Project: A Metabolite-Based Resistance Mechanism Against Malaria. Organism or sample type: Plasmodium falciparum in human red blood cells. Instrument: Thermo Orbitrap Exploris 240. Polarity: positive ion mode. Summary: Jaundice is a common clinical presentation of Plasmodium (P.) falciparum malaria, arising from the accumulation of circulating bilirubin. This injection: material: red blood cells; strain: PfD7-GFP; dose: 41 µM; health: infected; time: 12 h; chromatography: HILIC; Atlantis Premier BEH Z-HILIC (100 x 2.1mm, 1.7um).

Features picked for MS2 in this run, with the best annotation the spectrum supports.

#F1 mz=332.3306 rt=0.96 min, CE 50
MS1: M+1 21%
strong (>30%): 91.0541 [C7H7+] 332.3311 [precursor] 58.0650 [C3H8N+]
medium (5-30%): 240.2690 [C16H34N+]
What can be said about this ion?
[M]+ of C23H42N: Benzyl-dimethyl-tetradecylammonium, CCCCCCCCCCCCCC[N+](C)(C)Cc1ccccc1, or an isomer much like it. (p = 0.96).
Structure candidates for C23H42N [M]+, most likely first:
- 0.96 Benzyl-dimethyl-tetradecylammonium, CCCCCCCCCCCCCC[N+](C)(C)Cc1ccccc1
- 0.04 not listed

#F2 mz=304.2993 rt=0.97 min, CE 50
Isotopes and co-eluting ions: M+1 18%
strong (>30%): 91.0541 [C7H7+] 304.3002 [precursor] 58.0650 [C3H8N+]
medium (5-30%): 212.2375 [C14H30N+] 142.8952
What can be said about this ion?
[M]+ of C21H38N: Benzododecinium, CCCCCCCCCCCC[N+](C)(C)Cc1ccccc1, or an isomer much like it. (p = 0.97).
Structure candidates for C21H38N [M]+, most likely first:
- 0.97 Benzododecinium, CCCCCCCCCCCC[N+](C)(C)Cc1ccccc1
- 0.03 not listed

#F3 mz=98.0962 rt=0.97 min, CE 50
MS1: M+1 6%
strong (>30%): 57.0698 [C4H9+]
medium (5-30%): 41.0385 [C3H5+]
weak (<5%): 80.0556
What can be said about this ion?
Composition C6H12N+; not identified further. (p = 0.99).
Structure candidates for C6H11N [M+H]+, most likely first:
- 0.15 3-methyl-2-propyl-2H-azirine, CCCC1N=C1C
- 0.85 not listed
